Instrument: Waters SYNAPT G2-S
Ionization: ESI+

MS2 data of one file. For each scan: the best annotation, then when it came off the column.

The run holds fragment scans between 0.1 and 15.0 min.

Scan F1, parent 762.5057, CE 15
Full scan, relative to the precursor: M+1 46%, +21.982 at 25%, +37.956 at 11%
high, above 20% of base peak:
621.487 [C41H65O4+ (C2H8NO4P lost)]	622.491	623.497
mid, 5-20%:
131.086 [C10H11+]	184.073
low, below 5%:
91.055 [C7H7+]	125.000	145.101	280.261	311.258 [C19H35O3+]	624.503	762.506 [C43H73NO8P+ (precursor)]
Call: The ion is C43H73NO8P+. Likely class: Glycerophospholipids. Estimated probability 0.99. RT = 10.6 min

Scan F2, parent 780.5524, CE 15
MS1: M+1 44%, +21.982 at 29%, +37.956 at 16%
high, above 20% of base peak:
184.073	780.553 [C44H79NO8P+ (precursor)]
mid, 5-20%:
86.097 [C5H12N+]	125.000 [C2H6O4P+]
low, below 5%:
185.076
Call: Ion C44H79NO8P+, likely [M+H]+ of C44H78NO8P; structure open. Estimated probability 1.00. RT = 10.5 min

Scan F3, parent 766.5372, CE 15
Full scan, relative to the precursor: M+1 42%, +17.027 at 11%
high, above 20% of base peak:
625.518 [C41H69O4+ (C2H8NO4P lost)]	626.523	627.531
mid, 5-20%:
184.074	339.289 [C21H39O3+]	341.307	624.505
low, below 5%:
133.100	265.253	340.293	623.502	628.531	766.529
Call: The ion is C43H77NO8P+. Estimated probability 0.99. RT = 11.8 min

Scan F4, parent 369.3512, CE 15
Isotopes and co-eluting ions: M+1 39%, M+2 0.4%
high, above 20% of base peak:
93.071	95.086 [C7H11+]	119.087	123.118 [C9H15+]	135.117 [C10H15+]	147.117 [C11H15+]	148.122	149.134	159.118	161.132 [C12H17+]	175.151	189.163 [C14H21+ (C13H24 lost)]	215.177	369.349 [C27H45+ (precursor)]
mid, 5-20%:
67.054 [C5H7+]	69.070 [C5H9+]	79.055 [C6H7+]	81.071 [C6H9+]	97.102 [C7H13+]	105.069 [C8H9+]	107.086 [C8H11+]	109.101 [C8H13+]	136.117	247.242 [C18H31+ (C9H14 lost)]	287.276	299.274 [C22H35+ (C5H10 lost)]	313.288 [C23H37+ (C4H8 lost)]	369.355 [C27H45+ (precursor)]
Call: The ion is C27H45+. Likely class: Steroids and steroid derivatives. Estimated probability 1.00. RT = 11.7 min

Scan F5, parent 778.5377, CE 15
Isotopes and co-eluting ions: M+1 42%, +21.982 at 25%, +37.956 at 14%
high, above 20% of base peak:
184.074
mid, 5-20%:
86.097 [C5H12N+]	125.000 [C2H6O4P+]
low, below 5%:
185.077	778.538 [C44H77NO8P+ (precursor)]
Call: Ion C44H77NO8P+, likely [M+H]+ of C44H76NO8P; structure open. Likely class: Glycerophospholipids. Estimated probability 0.97. RT = 10.5 min

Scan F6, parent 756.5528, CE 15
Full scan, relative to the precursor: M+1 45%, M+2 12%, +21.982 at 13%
high, above 20% of base peak:
184.073	756.553 [C42H79NO8P+ (precursor)]
mid, 5-20%:
86.097 [C5H12N+]	125.000 [C2H6O4P+]	185.077
Call: [M+H]+ of PC 34:3, C42H78NO8P (rule-based lipid annotation). RT = 11.1 min

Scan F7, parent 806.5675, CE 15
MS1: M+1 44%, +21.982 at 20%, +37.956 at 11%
high, above 20% of base peak:
184.073	806.569 [C46H81NO8P+ (precursor)]
mid, 5-20%:
86.097 [C5H12N+]	125.000 [C2H6O4P+]	185.077
Call: [M+H]+ of PC 38:6, C46H80NO8P. Estimated probability 0.97. RT = 10.7 min

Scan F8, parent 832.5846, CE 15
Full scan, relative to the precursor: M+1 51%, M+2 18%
high, above 20% of base peak:
184.073	832.584 [C48H83NO8P+ (precursor)]
mid, 5-20%:
86.096 [C5H12N+]	124.999	185.076
Call: Lipid: PC 40:7 (C48H82NO8P, [M+H]+). RT = 10.9 min

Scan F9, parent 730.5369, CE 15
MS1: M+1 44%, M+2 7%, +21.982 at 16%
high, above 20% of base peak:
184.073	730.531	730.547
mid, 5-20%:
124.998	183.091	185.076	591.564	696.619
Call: Fragments are those of a phosphatidylcholine. Mass fits PC 32:2, C40H76NO8P, as [M+H]+. Only the total of carbons and double bonds is known. RT = 10.9 min

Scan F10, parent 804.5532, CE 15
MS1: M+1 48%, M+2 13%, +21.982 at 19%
high, above 20% of base peak:
184.074	804.554 [C46H79NO8P+ (precursor)]
mid, 5-20%:
86.097 [C5H12N+]	125.000 [C2H6O4P+]	185.077
Call: Ion C46H79NO8P+, likely [M+H]+ of C46H78NO8P; structure open. Estimated probability 0.98. RT = 10.6 min

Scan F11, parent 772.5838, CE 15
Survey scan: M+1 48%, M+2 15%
high, above 20% of base peak:
184.073	772.585 [C43H83NO8P+ (precursor)]
mid, 5-20%:
86.096 [C5H12N+]	125.000 [C2H6O4P+]	185.078
low, below 5%:
185.074
Call: The ion is C43H83NO8P+. Estimated probability 1.00. RT = 11.7 min

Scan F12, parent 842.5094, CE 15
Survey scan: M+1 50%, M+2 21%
high, above 20% of base peak:
783.435 [C43H69KO8P+ (C3H9N lost)]	784.438	842.510 [C46H78KNO8P+ (precursor)]
mid, 5-20%:
184.073	659.441 [C34H69KO7P+ (C12H9NO lost)]	785.435
low, below 5%:
86.097 [C5H12N+]	185.078	336.069	621.486	659.456	660.454	662.489	669.497	785.456	786.435	786.448 [C42H70KNO8P+ (C4H8 lost)]	824.584
Call: [M+K]+ of PC 38:7, C46H78NO8P. This ion alone may not settle the call. Estimated probability 0.92. RT = 10.5 min

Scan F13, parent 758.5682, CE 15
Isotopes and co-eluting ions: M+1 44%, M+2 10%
high, above 20% of base peak:
184.073	758.569 [C42H81NO8P+ (precursor)]
mid, 5-20%:
86.097 [C5H12N+]	125.000 [C2H6O4P+]	185.077
Call: [M+H]+ of PC 34:2, C42H80NO8P. Estimated probability 0.97. RT = 11.7 min

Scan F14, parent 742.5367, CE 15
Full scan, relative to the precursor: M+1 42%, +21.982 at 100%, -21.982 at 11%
high, above 20% of base peak:
184.073	601.518 [C39H69O4+ (C2H8NO4P lost)]	602.522
mid, 5-20%:
600.506	603.529
low, below 5%:
86.097	125.000	265.253	306.279	313.269	314.277	339.288	742.534 [C41H77NO8P+ (precursor)]
Call: The ion is C41H77NO8P+. Estimated probability 0.99. RT = 11.8 min

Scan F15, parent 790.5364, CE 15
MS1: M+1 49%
high, above 20% of base peak:
649.519 [C43H69O4+ (C2H8NO4P lost)]	650.523
mid, 5-20%:
184.073	651.527	790.540 [C45H77NO8P+ (precursor)]
low, below 5%:
131.087	339.289
Call: The ion is C45H77NO8P+. Likely class: Glycerophospholipids. Estimated probability 0.97. RT = 11.3 min

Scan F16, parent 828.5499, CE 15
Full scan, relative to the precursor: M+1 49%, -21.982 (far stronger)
high, above 20% of base peak:
184.073	645.485	646.488	769.479 [C43H71NaO8P+ (C3H9N lost)]	828.552 [C46H80NNaO8P+ (precursor)]
mid, 5-20%:
86.096 [C5H12N+]	146.981 [C2H5NaO4P+]	623.500	647.495	770.482	771.485
low, below 5%:
125.000	513.239 [C27H39NaO6P+]	624.511	647.481	648.500	671.495	772.481
Call: The ion is C46H80NNaO8P+. Estimated probability 0.98. RT = 11.0 min

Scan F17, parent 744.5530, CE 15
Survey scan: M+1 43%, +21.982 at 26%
high, above 20% of base peak:
184.073
mid, 5-20%:
86.097 [C5H12N+]	124.998	185.077	744.551 [C41H79NO8P+ (precursor)]
low, below 5%:
184.172	600.675	603.531	622.484
Call: The ion is C41H79NO8P+. Estimated probability 0.99. RT = 11.1 min

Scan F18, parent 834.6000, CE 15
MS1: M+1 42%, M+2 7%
high, above 20% of base peak:
184.073	834.602 [C48H85NO8P+ (precursor)]
mid, 5-20%:
86.096 [C5H12N+]	125.000 [C2H6O4P+]	185.076
low, below 5%:
184.191	523.358	623.510	651.534	832.104
Call: Fragments are those of a phosphatidylcholine. Mass fits PC 40:6, C48H84NO8P, as [M+H]+. RT = 11.2 min
